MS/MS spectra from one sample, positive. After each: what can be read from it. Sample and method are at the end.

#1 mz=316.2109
62.060	6	C2H8NO+
81.070	5	C6H9+
102.091	100	C5H12NO+
123.116	22	C9H15+
316.211	58	precursor
-> C16H30NO5+; most likely C16H29NO5 as [M+H]+. No structure assigned. Estimated probability 0.91. Elutes at 2.0 min.
Structure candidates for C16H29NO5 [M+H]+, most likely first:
  COC(=O)CCC(=O)OCCN1C(C)(C)CC(O)CC1(C)C, p=11%
  CC1(C)CC(OC(=O)CCCC(=O)O)CC(C)(C)N1CCO (in silico), p=3%
  COC(=O)CCC(=O)OC1CC(C)(C)N(CCO)C(C)(C)C1 (in silico), p=3%
  other, p=83%

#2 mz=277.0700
67.054	5	C5H7+
81.070	8	C6H9+
93.070	5	C7H9+
95.085	6
105.070	4	C8H9+
107.085	9
120.081	7
121.028	9	C7H5O2+
121.101	5
145.101	4	C11H13+
147.116	4
163.148	12
175.075	8	C11H11O2+
177.091	9	C11H13O2+ (C3O4 lost)
203.070	41	C12H11O3+ (C2H2O3 lost)
205.085	13	C12H13O3+ (C2O3 lost)
217.085	8
217.194	5
231.065	94	C13H11O4+ (CH2O2 lost)
232.068	9
233.080	34	C13H13O4+ (CO2 lost)
241.194	5
258.083	6
259.059	100	C14H11O5+ (H2O lost)
259.098	5
259.204	4
260.063	9
277.070	23	precursor
-> C14H13O6+; most likely C14H12O6 as [M+H]+. No structure assigned. Estimated probability 0.96. Elutes at 2.0 min.

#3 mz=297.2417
57.070	26	C4H9+
67.054	60	C5H7+
69.070	38	C5H9+
71.085	70	C5H11+
81.070	88	C6H9+
83.085	34	C6H11+
93.070	25	C7H9+
95.085	76	C7H11+
97.101	38	C7H13+
99.080	70	C6H11O+
107.085	34	C8H11+
109.101	46	C8H13+
121.101	28	C9H13+
123.116	27	C9H15+
125.096	29	C8H13O+
135.116	26	C10H15+
147.116	37	C11H15+
149.132	21	C11H17+
153.127	19	C10H17O+
173.054	50
183.137	24	C11H19O2+
205.080	62
232.927	35
237.107	53
249.107	62
250.938	22
261.221	27	C18H29O+ (2 H2O lost)
279.231	100	C18H31O2+ (H2O lost)
-> Composition C18H33O3+; not identified further. Estimated probability 1.00. Elutes at 2.0 min.

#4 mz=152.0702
79.054	10	C6H7+ (C2H3NO2 lost)
93.070	5	C7H9+ (CHNO2 lost)
107.049	9	C7H7O+ (CH3NO lost)
107.085	6
110.060	100	C6H8NO+ (C2H2O lost)
111.044	4	C6H7O2+ (C2H3N lost)
111.063	4
125.059	11	C7H9O2+ (HCN lost)
135.044	9	C8H7O2+ (NH3 lost)
152.070	10	precursor
-> Composition C8H10NO2+; not identified further. Estimated probability 1.00. Elutes at 2.0 min.

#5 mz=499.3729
116.107	78	C6H14NO+
123.117	10	C9H15+
142.123	5	C8H16NO+
184.169	28	C11H22NO+
302.197	5
399.284	12	C21H39N2O5+
499.373	100	precursor
-> C27H51N2O6+; most likely C27H50N2O6 as [M+H]+. No structure assigned. Estimated probability 0.94. Elutes at 2.0 min.

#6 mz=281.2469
55.054	36	C4H7+
57.070	40	C4H9+
67.054	29	C5H7+
69.070	99	C5H9+
71.085	20	C5H11+
81.070	61	C6H9+
83.085	90	C6H11+
93.070	22	C7H9+
95.085	71	C7H11+
97.101	100	C7H13+
105.070	18	C8H9+
107.085	23	C8H11+
109.101	49	C8H13+
111.117	44	C8H15+
119.085	25	C9H11+
121.101	26	C9H13+
123.117	27	C9H15+
133.101	38	C10H13+
135.117	24	C10H15+
147.116	34	C11H15+
149.132	24	C11H17+
161.132	29
163.148	18	C12H19+
175.148	20
221.226	16	C16H29+ (C2H4O2 lost)
245.226	67	C18H29+ (2 H2O lost)
258.091	22
263.236	51	C18H31O+ (H2O lost)
-> Composition C18H33O2+; not identified further. Likely class: Fatty Acyls. Estimated probability 1.00. Elutes at 2.0 min.

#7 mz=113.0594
57.034	3	C3H5O+ (C3H4O lost)
67.054	16	C5H7+ (CH2O2 lost)
68.049	9
69.033	65	C4H5O+ (C2H4O lost)
69.070	4	C5H9+ (CO2 lost)
70.029	7
71.049	7	C4H7O+ (C2H2O lost)
72.937	9
79.054	4
85.065	4	C5H9O+ (CO lost)
90.947	5
95.049	11	C6H7O+ (H2O lost)
96.008	5
96.081	8
113.059	100	precursor
-> Composition C6H9O2+; not identified further. Estimated probability 1.00. Elutes at 2.1 min.
Structure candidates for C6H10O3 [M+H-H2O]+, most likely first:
  (Hydroxyethyl)methacrylate, C=C(C)C(=O)OCCO, p=14%
  other, p=86%

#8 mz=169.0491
67.054	2	C5H7+
79.054	17	C6H7+ (C2H2O4 lost)
81.033	4	C5H5O+ (C3H4O3 lost)
81.070	2	C6H9+ (C2O4 lost)
84.959	2
95.049	6	C6H7O+ (C2H2O3 lost)
95.085	2
105.033	2	C7H5O+ (CH2O2 + H2O lost)
107.049	5	C7H7O+ (CH2O3 lost)
109.028	10	C6H5O2+ (C2H4O2 lost)
109.065	2
123.044	38	C7H7O2+ (CH2O2 lost)
123.080	4
124.047	2
127.039	2	C6H7O3+ (C2H2O lost)
128.950	3
141.054	6	C7H9O3+ (CO lost)
146.961	3
151.039	13	C8H7O3+ (H2O lost)
151.075	3
169.049	100	precursor
-> Composition C8H9O4+; not identified further. Estimated probability 1.00. Elutes at 2.1 min.

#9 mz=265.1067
55.054	6	C4H7+
57.070	9	C4H9+
67.054	38	C5H7+
69.070	10	C5H9+
72.081	39
81.070	18	C6H9+
83.049	7	C5H7O+
83.085	10	C6H11+
95.049	100	C6H7O+
95.085	16	C7H11+
97.101	7	C7H13+
107.085	7	C8H11+
109.101	11	C8H13+
121.101	8	C9H13+
135.116	9	C10H15+
139.039	16	C7H7O3+
153.054	26	C8H9O3+
166.086	7
168.078	15	C9H12O3+•
177.090	7	C11H13O2+ (C3H4O3 lost)
191.070	13	C11H11O3+ (C3H6O2 lost)
197.044	12	C9H9O5+ (C5H8 lost)
203.106	16	C13H15O2+ (CH2O3 lost)
219.065	19	C12H11O4+ (C2H6O lost)
219.100	11	C13H15O3+ (CH2O2 lost)
247.096	22	C14H15O4+ (H2O lost)
247.242	8
265.108	35	precursor
-> Composition C14H17O5+; not identified further. Estimated probability 1.00. Elutes at 2.1 min.
Structure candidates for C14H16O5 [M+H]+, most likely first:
  CC=CC=CC(=O)C1=C(O)C(C)=C(O)C(C)(O)C1=O, p=22%
  Epoxysorbicillinol, CC=CC=CC(=O)C12OC1C(C)(O)C(O)=C(C)C2=O, p=13%
  CC1=C(O)C(C(=O)C=CC=CCO)=CC(C)(O)C1=O, p=4%
  other, p=61%

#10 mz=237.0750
69.033	10	C4H5O+
79.054	19	C6H7+
87.044	12	C4H7O2+
95.049	22	C6H7O+
95.085	7
97.064	7	C6H9O+
121.028	21	C7H5O2+
134.060	8
137.059	8	C8H9O2+
139.039	7	C7H7O3+ (C5H6O2 lost)
149.059	7	C9H9O2+ (C3H4O3 lost)
151.039	15	C8H7O3+ (C4H6O2 lost)
153.054	27	C8H9O3+ (C4H4O2 lost)
163.075	11	C10H11O2+ (C2H2O3 lost)
165.054	10	C9H9O3+ (C3H4O2 lost)
166.058	15
173.059	10	C11H9O2+ (CH2O2 + H2O lost)
177.018	9	C9H5O4+ (C3H8O lost)
177.054	12	C10H9O3+ (C2H4O2 lost)
191.070	23	C11H11O3+ (CH2O2 lost)
193.049	10	C10H9O4+ (C2H4O lost)
196.096	7
197.080	10
201.054	10	C12H9O3+ (2 H2O lost)
213.006	8
218.089	12
219.065	100	C12H11O4+ (H2O lost)
237.075	82	precursor
-> Tentative composition C12H13O5+. Estimated probability 0.76. Elutes at 2.1 min.

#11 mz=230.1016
57.070	24	C4H9+
67.054	59	C5H7+
69.070	20	C5H9+
81.070	27	C6H9+
86.096	20
95.049	18	C6H7O+
95.085	23	C7H11+
109.101	100	C8H13+
110.104	18
125.059	65	C7H9O2+
130.086	24
135.044	18	C8H7O2+ (C2H9NO3 lost)
141.091	20	C8H13O2+ (C2H3NO3 lost)
149.060	17	C9H9O2+ (CH7NO3 lost)
151.075	26	C9H11O2+ (CH5NO3 lost)
153.054	49	C8H9O3+ (C2H7NO2 lost)
167.069	20	C9H11O3+ (CH5NO2 lost)
170.081	19	C8H12NO3+ (C2H4O2 lost)
172.006	43
173.117	17
175.075	25
183.022	26
195.064	43	C10H11O4+ (H2O + NH3 lost)
201.090	18
203.069	50
211.086	24
212.091	17	C10H14NO4+ (H2O lost)
213.073	41
-> Composition C10H16NO5+; not identified further. Estimated probability 1.00. Elutes at 2.1 min.

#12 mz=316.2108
62.060	6	C2H8NO+
81.070	5	C6H9+
102.091	100	C5H12NO+
123.116	23	C9H15+
316.211	50	precursor
-> C16H30NO5+; most likely C16H29NO5 as [M+H]+. No structure assigned. Estimated probability 0.92. Elutes at 2.1 min.
Structure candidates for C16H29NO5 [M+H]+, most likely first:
  COC(=O)CCC(=O)OCCN1C(C)(C)CC(O)CC1(C)C, p=11%
  CC1(C)CC(OC(=O)CCCC(=O)O)CC(C)(C)N1CCO (in silico), p=3%
  COC(=O)CCC(=O)OC1CC(C)(C)N(CCO)C(C)(C)C1 (in silico), p=3%
  other, p=83%

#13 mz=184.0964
67.054	5	C5H7+
79.054	7	C6H7+
81.070	14	C6H9+
83.049	5	C5H7O+
84.959	18
93.070	9	C7H9+ (C2H5NO3 lost)
95.085	5	C7H11+ (C2H3NO3 lost)
97.065	7	C6H9O+ (C3H5NO2 lost)
102.970	5
113.963	6
121.064	9	C8H9O+ (CH5NO2 lost)
121.101	11
123.044	7	C7H7O2+ (C2H7NO lost)
123.080	7	C8H11O+ (CH3NO2 lost)
124.075	5	C7H10NO+ (C2H4O2 lost)
125.059	32	C7H9O2+ (C2H5NO lost)
138.091	5	C8H12NO+ (CH2O2 lost)
139.075	46	C8H11O2+ (CH3NO lost)
141.054	6	C7H9O3+ (C2H5N lost)
143.996	6
157.085	6	C8H13O3+ (HCN lost)
162.007	5
165.091	5
166.049	7
166.085	13	C9H12NO2+ (H2O lost)
167.070	29	C9H11O3+ (NH3 lost)
167.106	8
184.096	100	precursor
-> Composition C9H14NO3+; not identified further. Estimated probability 1.00. Elutes at 2.1 min.

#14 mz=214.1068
57.070	12	C4H9+
79.054	5	C6H7+
81.070	4	C6H9+
85.065	7	C5H9O+
86.096	10
93.070	4	C7H9+
95.049	8	C6H7O+
95.085	5	C7H11+
107.049	12	C7H7O+
119.049	5	C8H7O+ (C2H9NO3 lost)
125.059	5	C7H9O2+ (C3H7NO2 lost)
135.044	4	C8H7O2+ (C2H9NO2 lost)
135.091	6
139.039	9	C7H7O3+ (C3H9NO lost)
149.940	8
151.074	7
153.054	6	C8H9O3+ (C2H7NO lost)
172.096	100	C8H14NO3+ (C2H2O lost)
173.100	4
195.065	4
214.107	24	precursor
-> Composition C10H16NO4+; not identified further. Estimated probability 1.00. Elutes at 2.1 min.

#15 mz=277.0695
81.070	7	C6H9+
93.070	7	C7H9+
95.085	5
105.070	4	C8H9+
107.085	8
116.966	8
120.080	17
121.028	47	C7H5O2+
121.101	6
163.148	13
175.075	10	C11H11O2+
177.091	9	C11H13O2+ (C3O4 lost)
190.062	5
203.070	47	C12H11O3+ (C2H2O3 lost)
205.085	14	C12H13O3+ (C2O3 lost)
213.005	7
217.085	8
217.195	5
218.976	10
231.015	8
231.065	100	C13H11O4+ (CH2O2 lost)
231.112	7
232.068	9
233.080	31	C13H13O4+ (CO2 lost)
258.083	7
259.059	82	C14H11O5+ (H2O lost)
260.062	7
277.070	17	precursor
-> Level 4: C14H12O6 | [M+H]+. Elutes at 2.2 min.

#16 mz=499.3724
84.080	3	C5H10N+
116.107	67	C6H14NO+
117.110	3
123.116	7	C9H15+
142.122	5	C8H16NO+
184.169	29	C11H22NO+
198.185	4	C12H24NO+
202.107	4	C9H16NO4+
302.196	7	C15H28NO5+
399.284	9	C21H39N2O5+
499.373	100	precursor
-> C27H51N2O6+; most likely C27H50N2O6 as [M+H]+. No structure assigned. Estimated probability 0.94. Elutes at 2.2 min.

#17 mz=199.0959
57.070	6	C4H9+
83.012	8	C4H3O2+
93.070	9	C7H9+
97.028	14	C5H5O2+
100.039	10
111.044	10	C6H7O2+ (C4H8O2 lost)
111.080	16	C7H11O+ (C3H4O3 lost)
115.039	14	C5H7O3+ (C5H8O lost)
121.064	7	C8H9O+ (C2H6O3 lost)
124.039	7
125.023	46	C6H5O3+ (C4H10O lost)
125.059	38	C7H9O2+ (C3H6O2 lost)
128.950	10
135.080	14	C9H11O+ (CH2O2 + H2O lost)
138.091	6
139.039	32	C7H7O3+ (C3H8O lost)
139.075	28	C8H11O2+ (C2H4O2 lost)
142.049	43
143.053	6
153.090	97	C9H13O2+ (CH2O2 lost)
154.094	17
156.101	10
163.075	33	C10H11O2+ (2 H2O lost)
171.101	9	C9H15O3+ (CO lost)
180.101	29
181.085	61	C10H13O3+ (H2O lost)
182.089	10
199.096	100	precursor
-> C10H15O4+; most likely C10H14O4 as [M+H]+. No structure assigned. Estimated probability 0.96. Elutes at 2.2 min.

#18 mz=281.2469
55.054	38
57.070	37	C4H9+
67.054	31	C5H7+
69.070	98	C5H9+
71.085	27	C5H11+
81.070	58	C6H9+
83.085	100	C6H11+
93.070	22	C7H9+
95.085	74	C7H11+
97.101	98	C7H13+
105.070	19	C8H9+
107.085	28	C8H11+
109.101	47	C8H13+
111.116	46	C8H15+
119.085	25	C9H11+
121.101	33	C9H13+
123.117	25	C9H15+
133.101	32	C10H13+
135.116	26	C10H15+
147.116	36	C11H15+
149.132	26	C11H17+
161.132	27
175.148	20
219.065	28
237.075	44
245.226	65	C18H29+ (2 H2O lost)
258.091	26
263.236	41	C18H31O+ (H2O lost)
-> FA 18:2, C18H32O2, [M+H]+ (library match). The chain is known only by its carbons and double bonds. Elutes at 2.2 min.

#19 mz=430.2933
119.085	6	C9H11+
145.101	5	C11H13+
161.131	12	C12H17+
170.117	27	C9H16NO2+
182.117	28	C10H16NO2+
196.096	4	C10H14NO3+
196.133	10	C11H18NO2+
214.107	100	C10H16NO4+
215.110	5
243.173	4
340.226	13	C22H30NO2+ (C4H10O2 lost)
358.236	6	C22H32NO3+ (C4H8O lost)
394.272	9
412.284	45	C26H38NO3+ (H2O lost)
413.285	10
430.293	10	precursor
-> Level 2: C26H39NO4 | [M+H]+ | C(C)(CC)c1c(O)c(C(=O)C2C3C(C)CC(C)CC3C=CC2C2(C)OC2C)c(O)n1C. Elutes at 2.2 min.

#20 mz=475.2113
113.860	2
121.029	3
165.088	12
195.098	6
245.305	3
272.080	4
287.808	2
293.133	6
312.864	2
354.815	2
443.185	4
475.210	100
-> No annotation. Elutes at 2.2 min.

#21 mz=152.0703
79.054	20	C6H7+ (C2H3NO2 lost)
83.049	4	C5H7O+ (C3H3NO lost)
93.070	5	C7H9+ (CHNO2 lost)
95.049	5	C6H7O+ (C2H3NO lost)
105.070	5
107.049	19	C7H7O+ (CH3NO lost)
107.085	7
110.060	100	C6H8NO+ (C2H2O lost)
111.044	5	C6H7O2+ (C2H3N lost)
125.059	11	C7H9O2+ (HCN lost)
135.044	12	C8H7O2+ (NH3 lost)
152.069	11	precursor
-> Composition C8H10NO2+; not identified further. Estimated probability 1.00. Elutes at 2.2 min.

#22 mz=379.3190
55.055	8	C4H7+
56.032	6
60.072	6
67.054	65	C5H7+
69.070	12	C5H9+
71.085	6	C5H11+
79.054	6	C6H7+
81.070	100	C6H9+
83.085	10	C6H11+
91.054	32	C7H7+
93.070	22	C7H9+
95.085	84	C7H11+
107.085	11	C8H11+
109.101	85	C8H13+
110.104	8
121.101	35	C9H13+
123.116	47	C9H15+
132.080	66
133.101	9	C10H13+
135.117	22	C10H15+
137.132	10	C10H17+
149.132	10	C11H17+
155.070	6	C8H11O3+
323.116	15
324.784	6
361.308	13
379.318	12	precursor
-> Composition C24H43O3+; not identified further. Estimated probability 0.98. Elutes at 2.3 min.

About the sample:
Organism: Alternaria
Mass spectrometer: Q Exactive
Study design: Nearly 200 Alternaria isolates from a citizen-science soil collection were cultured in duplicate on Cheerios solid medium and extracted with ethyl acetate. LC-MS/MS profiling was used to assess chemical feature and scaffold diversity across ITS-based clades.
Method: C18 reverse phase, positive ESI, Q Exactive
Time: 3 weeks
Extract: ethyl acetate
Material: fungal culture extract
Dataset: Chemical and Genetic Fungal Diversity
